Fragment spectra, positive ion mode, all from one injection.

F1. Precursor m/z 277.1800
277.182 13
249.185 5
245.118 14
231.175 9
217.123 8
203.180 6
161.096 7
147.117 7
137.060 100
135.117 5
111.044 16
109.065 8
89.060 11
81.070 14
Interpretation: The ion is C17H25O3+. It comes off at 9.9 min.
Assigned peaks: m/z 81.070 C6H9+; m/z 109.065 C7H9O+; m/z 111.044 C6H7O2+; m/z 135.117 C10H15+; m/z 137.060 C8H9O2+; m/z 147.117 C11H15+; m/z 161.096 C11H13O+; m/z 203.180 C15H23+ (C2H2O3 lost); m/z 217.123 C14H17O2+ (C3H8O lost); m/z 231.175 C16H23O+ (CH2O2 lost); m/z 249.185 C16H25O2+ (CO lost); m/z 277.182 C17H25O3+ (precursor)

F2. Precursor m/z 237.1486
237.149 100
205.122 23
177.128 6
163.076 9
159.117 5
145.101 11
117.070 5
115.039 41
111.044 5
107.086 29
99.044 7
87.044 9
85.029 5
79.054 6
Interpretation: The ion is C14H21O3+. It comes off at 9.9 min.
Assigned peaks: m/z 79.054 C6H7+; m/z 85.029 C4H5O2+; m/z 87.044 C4H7O2+; m/z 99.044 C5H7O2+; m/z 107.086 C8H11+; m/z 111.044 C6H7O2+; m/z 115.039 C5H7O3+; m/z 117.070 C9H9+; m/z 159.117 C12H15+ (C2H6O3 lost); m/z 163.076 C10H11O2+ (C4H10O lost); m/z 177.128 C12H17O+ (C2H4O2 lost); m/z 205.122 C13H17O2+ (CH4O lost); m/z 237.149 C14H21O3+ (precursor)

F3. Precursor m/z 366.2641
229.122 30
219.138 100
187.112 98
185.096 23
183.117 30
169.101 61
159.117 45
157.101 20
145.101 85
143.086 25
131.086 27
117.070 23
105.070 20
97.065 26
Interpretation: The ion is C21H36NO4+. It comes off at 10.0 min.
Assigned peaks: m/z 97.065 C6H9O+; m/z 105.070 C8H9+; m/z 117.070 C9H9+; m/z 131.086 C10H11+; m/z 143.086 C11H11+; m/z 157.101 C12H13+; m/z 159.117 C12H15+; m/z 169.101 C13H13+; m/z 183.117 C14H15+; m/z 185.096 C13H13O+; m/z 187.112 C13H15O+; m/z 219.138 C14H19O2+

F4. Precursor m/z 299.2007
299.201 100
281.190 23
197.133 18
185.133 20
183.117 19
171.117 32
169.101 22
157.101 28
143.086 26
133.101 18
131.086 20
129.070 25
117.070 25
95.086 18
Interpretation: The ion is C20H27O2+. It comes off at 10.0 min.
Assigned peaks: m/z 95.086 C7H11+; m/z 117.070 C9H9+; m/z 129.070 C10H9+; m/z 131.086 C10H11+; m/z 143.086 C11H11+; m/z 157.101 C12H13+; m/z 169.101 C13H13+; m/z 171.117 C13H15+; m/z 183.117 C14H15+; m/z 185.133 C14H17+; m/z 197.133 C15H17+; m/z 281.190 C20H25O+ (H2O lost); m/z 299.201 C20H27O2+ (precursor)

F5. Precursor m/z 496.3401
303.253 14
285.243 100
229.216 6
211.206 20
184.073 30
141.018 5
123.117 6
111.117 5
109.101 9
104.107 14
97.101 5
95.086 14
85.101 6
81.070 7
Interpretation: The ion is C24H51NO7P+. Class: Glycerophospholipids. It comes off at 10.0 min.
Assigned peaks: m/z 81.070 C6H9+; m/z 85.101 C6H13+; m/z 95.086 C7H11+; m/z 97.101 C7H13+; m/z 104.107 C5H14NO+; m/z 109.101 C8H13+; m/z 111.117 C8H15+; m/z 123.117 C9H15+; m/z 141.018 C6H5O4+; m/z 184.073 C5H15NO4P+; m/z 211.206 C14H27O+; m/z 229.216 C14H29O2+; m/z 285.243 C17H33O3+; m/z 303.253 C17H35O4+

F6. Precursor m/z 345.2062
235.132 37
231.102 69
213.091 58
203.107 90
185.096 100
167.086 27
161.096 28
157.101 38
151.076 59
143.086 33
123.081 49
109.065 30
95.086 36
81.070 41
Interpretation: The ion is C21H29O4+. It comes off at 10.0 min.
Assigned peaks: m/z 81.070 C6H9+; m/z 95.086 C7H11+; m/z 109.065 C7H9O+; m/z 123.081 C8H11O+; m/z 143.086 C11H11+; m/z 151.076 C9H11O2+; m/z 157.101 C12H13+; m/z 161.096 C11H13O+; m/z 167.086 C13H11+; m/z 185.096 C13H13O+; m/z 203.107 C13H15O2+; m/z 213.091 C14H13O2+; m/z 231.102 C14H15O3+; m/z 235.132 C14H19O3+

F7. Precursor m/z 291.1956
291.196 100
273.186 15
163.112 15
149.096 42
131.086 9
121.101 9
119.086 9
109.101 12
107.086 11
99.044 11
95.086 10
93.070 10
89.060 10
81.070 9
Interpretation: The ion is C18H27O3+. It comes off at 10.1 min.
Assigned peaks: m/z 81.070 C6H9+; m/z 93.070 C7H9+; m/z 95.086 C7H11+; m/z 99.044 C5H7O2+; m/z 107.086 C8H11+; m/z 109.101 C8H13+; m/z 119.086 C9H11+; m/z 131.086 C10H11+; m/z 149.096 C10H13O+; m/z 163.112 C11H15O+; m/z 273.186 C18H25O2+ (H2O lost); m/z 291.196 C18H27O3+ (precursor)

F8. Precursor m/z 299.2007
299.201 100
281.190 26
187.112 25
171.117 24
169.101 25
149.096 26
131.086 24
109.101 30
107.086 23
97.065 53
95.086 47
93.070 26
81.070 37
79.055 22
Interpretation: The ion is C20H27O2+. It comes off at 10.2 min.
Assigned peaks: m/z 79.055 C6H7+; m/z 81.070 C6H9+; m/z 93.070 C7H9+; m/z 95.086 C7H11+; m/z 97.065 C6H9O+; m/z 107.086 C8H11+; m/z 109.101 C8H13+; m/z 131.086 C10H11+; m/z 149.096 C10H13O+; m/z 169.101 C13H13+; m/z 171.117 C13H15+; m/z 187.112 C13H15O+; m/z 281.190 C20H25O+ (H2O lost); m/z 299.201 C20H27O2+ (precursor)

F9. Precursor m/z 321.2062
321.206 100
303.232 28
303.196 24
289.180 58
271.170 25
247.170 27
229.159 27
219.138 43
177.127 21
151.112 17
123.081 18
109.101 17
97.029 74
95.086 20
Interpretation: The ion is C19H29O4+. It comes off at 10.2 min.
Assigned peaks: m/z 95.086 C7H11+; m/z 97.029 C5H5O2+; m/z 109.101 C8H13+; m/z 123.081 C8H11O+; m/z 151.112 C10H15O+; m/z 177.127 C12H17O+; m/z 219.138 C14H19O2+; m/z 229.159 C16H21O+ (C3H8O3 lost); m/z 247.170 C16H23O2+ (C3H6O2 lost); m/z 271.170 C18H23O2+ (CH6O2 lost); m/z 289.180 C18H25O3+ (CH4O lost); m/z 303.196 C19H27O3+ (H2O lost); m/z 321.206 C19H29O4+ (precursor)

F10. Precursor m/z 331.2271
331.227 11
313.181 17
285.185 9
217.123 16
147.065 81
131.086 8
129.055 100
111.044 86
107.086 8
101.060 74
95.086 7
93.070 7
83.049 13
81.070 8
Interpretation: The ion is C21H31O3+. It comes off at 10.2 min.
Assigned peaks: m/z 81.070 C6H9+; m/z 83.049 C5H7O+; m/z 93.070 C7H9+; m/z 95.086 C7H11+; m/z 101.060 C5H9O2+; m/z 107.086 C8H11+; m/z 111.044 C6H7O2+; m/z 129.055 C6H9O3+; m/z 131.086 C10H11+; m/z 217.123 C14H17O2+; m/z 285.185 C19H25O2+ (C2H6O lost); m/z 331.227 C21H31O3+ (precursor)

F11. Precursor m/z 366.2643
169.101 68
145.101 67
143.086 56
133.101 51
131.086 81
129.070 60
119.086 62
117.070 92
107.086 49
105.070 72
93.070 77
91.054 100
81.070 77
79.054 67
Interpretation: Likely formula C21H32O4 ([M+NH4]+, ion C21H36NO4+). It comes off at 10.2 min.
Assigned peaks: m/z 79.054 C6H7+; m/z 81.070 C6H9+; m/z 91.054 C7H7+; m/z 93.070 C7H9+; m/z 105.070 C8H9+; m/z 107.086 C8H11+; m/z 117.070 C9H9+; m/z 119.086 C9H11+; m/z 129.070 C10H9+; m/z 131.086 C10H11+; m/z 143.086 C11H11+; m/z 169.101 C13H13+

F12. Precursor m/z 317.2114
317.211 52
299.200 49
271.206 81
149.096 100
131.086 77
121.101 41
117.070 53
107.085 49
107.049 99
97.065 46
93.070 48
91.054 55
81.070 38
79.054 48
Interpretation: The ion is C20H29O3+. It comes off at 10.3 min.
Assigned peaks: m/z 79.054 C6H7+; m/z 81.070 C6H9+; m/z 91.054 C7H7+; m/z 93.070 C7H9+; m/z 97.065 C6H9O+; m/z 107.049 C7H7O+; m/z 107.085 C8H11+; m/z 117.070 C9H9+; m/z 131.086 C10H11+; m/z 149.096 C10H13O+; m/z 271.206 C19H27O+ (CH2O2 lost); m/z 299.200 C20H27O2+ (H2O lost); m/z 317.211 C20H29O3+ (precursor)

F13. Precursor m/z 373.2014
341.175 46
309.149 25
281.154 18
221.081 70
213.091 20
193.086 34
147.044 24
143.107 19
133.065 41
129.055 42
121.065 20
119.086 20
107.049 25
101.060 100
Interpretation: The ion is C22H29O5+. It comes off at 10.3 min.
Assigned peaks: m/z 101.060 C5H9O2+; m/z 107.049 C7H7O+; m/z 119.086 C9H11+; m/z 121.065 C8H9O+; m/z 129.055 C6H9O3+; m/z 133.065 C9H9O+; m/z 143.107 C8H15O2+; m/z 147.044 C9H7O2+; m/z 193.086 C11H13O3+; m/z 213.091 C14H13O2+; m/z 221.081 C12H13O4+; m/z 281.154 C19H21O2+ (C3H8O3 lost); m/z 309.149 C20H21O3+ (C2H8O2 lost); m/z 341.175 C21H25O4+ (CH4O lost)

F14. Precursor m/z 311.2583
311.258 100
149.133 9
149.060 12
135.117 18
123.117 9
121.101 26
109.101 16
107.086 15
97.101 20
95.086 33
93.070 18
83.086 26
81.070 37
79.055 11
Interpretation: The ion is C19H35O3+. May be an in-source fragment. It comes off at 10.3 min.
Assigned peaks: m/z 79.055 C6H7+; m/z 81.070 C6H9+; m/z 83.086 C6H11+; m/z 93.070 C7H9+; m/z 95.086 C7H11+; m/z 97.101 C7H13+; m/z 107.086 C8H11+; m/z 109.101 C8H13+; m/z 123.117 C9H15+; m/z 135.117 C10H15+; m/z 149.133 C11H17+; m/z 311.258 C19H35O3+ (precursor)

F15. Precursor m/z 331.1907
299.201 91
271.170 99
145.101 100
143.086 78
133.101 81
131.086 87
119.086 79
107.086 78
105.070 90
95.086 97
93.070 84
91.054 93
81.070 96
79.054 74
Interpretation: Likely formula C20H26O4 ([M+H]+, ion C20H27O4+). It comes off at 10.3 min.
Assigned peaks: m/z 79.054 C6H7+; m/z 81.070 C6H9+; m/z 91.054 C7H7+; m/z 93.070 C7H9+; m/z 95.086 C7H11+; m/z 105.070 C8H9+; m/z 107.086 C8H11+; m/z 119.086 C9H11+; m/z 131.086 C10H11+; m/z 143.086 C11H11+; m/z 271.170 C18H23O2+ (C2H4O2 lost)

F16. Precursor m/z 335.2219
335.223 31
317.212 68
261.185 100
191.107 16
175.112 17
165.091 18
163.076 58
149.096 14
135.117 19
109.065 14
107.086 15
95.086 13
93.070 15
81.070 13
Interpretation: The ion is C20H31O4+. It comes off at 10.3 min.
Assigned peaks: m/z 81.070 C6H9+; m/z 93.070 C7H9+; m/z 95.086 C7H11+; m/z 107.086 C8H11+; m/z 109.065 C7H9O+; m/z 135.117 C10H15+; m/z 149.096 C10H13O+; m/z 163.076 C10H11O2+; m/z 165.091 C10H13O2+; m/z 175.112 C12H15O+; m/z 191.107 C12H15O2+; m/z 261.185 C17H25O2+ (C3H6O2 lost); m/z 317.212 C20H29O3+ (H2O lost); m/z 335.223 C20H31O4+ (precursor)

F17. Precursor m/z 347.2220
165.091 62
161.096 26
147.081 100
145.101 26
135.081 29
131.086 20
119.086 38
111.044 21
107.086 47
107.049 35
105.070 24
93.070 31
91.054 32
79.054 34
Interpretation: Likely formula C21H30O4 ([M+H]+, ion C21H31O4+). It comes off at 10.3 min.
Assigned peaks: m/z 79.054 C6H7+; m/z 91.054 C7H7+; m/z 93.070 C7H9+; m/z 105.070 C8H9+; m/z 107.049 C7H7O+; m/z 107.086 C8H11+; m/z 111.044 C6H7O2+; m/z 119.086 C9H11+; m/z 131.086 C10H11+; m/z 147.081 C10H11O+; m/z 161.096 C11H13O+; m/z 165.091 C10H13O2+

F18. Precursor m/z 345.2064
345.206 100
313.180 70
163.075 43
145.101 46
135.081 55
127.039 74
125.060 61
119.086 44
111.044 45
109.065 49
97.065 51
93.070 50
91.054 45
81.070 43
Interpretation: The ion is C21H29O4+. It comes off at 10.3 min.
Assigned peaks: m/z 81.070 C6H9+; m/z 91.054 C7H7+; m/z 93.070 C7H9+; m/z 97.065 C6H9O+; m/z 109.065 C7H9O+; m/z 111.044 C6H7O2+; m/z 119.086 C9H11+; m/z 125.060 C7H9O2+; m/z 127.039 C6H7O3+; m/z 163.075 C10H11O2+; m/z 313.180 C20H25O3+ (CH4O lost); m/z 345.206 C21H29O4+ (precursor)

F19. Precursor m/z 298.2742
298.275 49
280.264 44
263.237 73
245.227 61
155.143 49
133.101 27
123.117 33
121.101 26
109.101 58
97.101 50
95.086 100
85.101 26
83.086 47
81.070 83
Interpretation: The ion is C18H36NO2+. Class: Fatty Acyls. It comes off at 10.4 min.
Assigned peaks: m/z 81.070 C6H9+; m/z 83.086 C6H11+; m/z 85.101 C6H13+; m/z 95.086 C7H11+; m/z 97.101 C7H13+; m/z 109.101 C8H13+; m/z 123.117 C9H15+; m/z 155.143 C10H19O+; m/z 245.227 C18H29+ (2 H2O + NH3 lost); m/z 263.237 C18H31O+ (H2O + NH3 lost); m/z 280.264 C18H34NO+ (H2O lost); m/z 298.275 C18H36NO2+ (precursor)

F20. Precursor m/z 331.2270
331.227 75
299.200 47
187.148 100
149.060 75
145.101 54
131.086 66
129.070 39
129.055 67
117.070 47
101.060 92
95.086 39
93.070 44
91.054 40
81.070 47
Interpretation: The ion is C21H31O3+. It comes off at 10.5 min.
Assigned peaks: m/z 81.070 C6H9+; m/z 91.054 C7H7+; m/z 93.070 C7H9+; m/z 95.086 C7H11+; m/z 101.060 C5H9O2+; m/z 117.070 C9H9+; m/z 129.055 C6H9O3+; m/z 129.070 C10H9+; m/z 131.086 C10H11+; m/z 149.060 C9H9O2+; m/z 187.148 C14H19+; m/z 299.200 C20H27O2+ (CH4O lost); m/z 331.227 C21H31O3+ (precursor)

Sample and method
Source given for the study: Ocean Environmental Samples
MS platform: Q Exactive
Method: Q Exactive
Setting: ocean, CCE P2107 cruise
Title: 220420 CCEP2107JA EnvMetabOrbi
Tags: Ocean
MassIVE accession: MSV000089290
